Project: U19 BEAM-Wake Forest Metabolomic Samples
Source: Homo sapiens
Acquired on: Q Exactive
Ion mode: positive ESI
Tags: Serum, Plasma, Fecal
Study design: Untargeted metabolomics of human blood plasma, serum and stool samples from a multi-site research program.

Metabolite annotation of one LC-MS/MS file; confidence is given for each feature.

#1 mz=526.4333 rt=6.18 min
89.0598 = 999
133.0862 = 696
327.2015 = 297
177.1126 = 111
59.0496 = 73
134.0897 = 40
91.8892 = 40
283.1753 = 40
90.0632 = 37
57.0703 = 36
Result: Likely formula C27H56O8 ([M+NH4]+, ion C27H60NO8+). Likely class: Organooxygen compounds. Confidence 0.97.
Peak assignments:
- 59.0496 = C3H7O+
- 327.2015 = C14H31O8+
Chance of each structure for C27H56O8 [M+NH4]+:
- 0.19 CCCCCCCCCCCCCOCCOCCOCCOCCOCCOCCOCCO
- 0.10 CCCCCCCCCCCC(C)OCCOCCOCCOCCOCCOCCOCCO (in silico)
- 0.71 none of these

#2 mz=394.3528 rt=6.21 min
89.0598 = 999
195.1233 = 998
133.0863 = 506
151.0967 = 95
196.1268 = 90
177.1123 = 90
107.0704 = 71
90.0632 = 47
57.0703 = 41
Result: Likely formula C21H44O5 ([M+NH4]+, ion C21H48NO5+). Likely class: Organooxygen compounds. Confidence 0.98.
Peak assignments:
- 57.0703 = C4H9+
- 107.0704 = C4H11O3+
- 151.0967 = C6H15O4+
- 195.1233 = C8H19O5+
Chance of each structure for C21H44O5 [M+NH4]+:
- 0.13 2-[2-[2-(2-tridecoxyethoxy)ethoxy]ethoxy]ethanol, CCCCCCCCCCCCCOCCOCCOCCOCCO
- 0.06 2-[2-[2-(2-tridecan-7-yloxyethoxy)ethoxy]ethoxy]ethanol, CCCCCCC(CCCCCC)OCCOCCOCCOCCO
- 0.04 CCCCCCCCCCCC(C)OCCOCCOCCOCCO (in silico)
- 0.77 none of these

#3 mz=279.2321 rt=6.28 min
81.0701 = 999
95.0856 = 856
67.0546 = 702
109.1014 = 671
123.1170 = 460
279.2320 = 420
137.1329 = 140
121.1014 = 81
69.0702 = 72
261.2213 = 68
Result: Composition C18H31O2+; not identified further. Likely class: Fatty Acyls. Confidence 1.00.
Peak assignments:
- 67.0546 = C5H7+
- 69.0702 = C5H9+
- 81.0701 = C6H9+
- 95.0856 = C7H11+
- 109.1014 = C8H13+
- 121.1014 = C9H13+
- 123.1170 = C9H15+
- 137.1329 = C10H17+
- 261.2213 = C18H29O+ (loss of H2O)
- 279.2320 = C18H31O2+ (precursor)

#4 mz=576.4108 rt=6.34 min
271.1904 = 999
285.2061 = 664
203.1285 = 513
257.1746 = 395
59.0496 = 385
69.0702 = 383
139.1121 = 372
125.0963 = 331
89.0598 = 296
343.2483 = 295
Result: Likely formula C30H54O9 ([M+NH4]+, ion C30H58NO9+). Confidence 0.97.
Peak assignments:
- 59.0496 = C3H7O+
- 69.0702 = C5H9+
- 89.0598 = C4H9O2+
- 125.0963 = C8H13O+
- 139.1121 = C9H15O+
- 203.1285 = C10H19O4+
- 257.1746 = C14H25O4+
- 271.1904 = C15H27O4+
- 285.2061 = C16H29O4+
- 343.2483 = C19H35O5+

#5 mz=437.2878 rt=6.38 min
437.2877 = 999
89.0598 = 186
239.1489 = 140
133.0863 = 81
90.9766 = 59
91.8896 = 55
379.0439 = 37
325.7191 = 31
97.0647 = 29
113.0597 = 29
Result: Likely formula C23H42O6 ([M+Na]+, ion C23H42NaO6+). Likely class: Fatty Acyls. This ion alone may not settle the call. Confidence 0.93.
Peak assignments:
- 97.0647 = C6H9O+
- 113.0597 = C6H9O2+
- 239.1489 = C10H23O6+
- 437.2877 = C23H42NaO6+ (precursor)
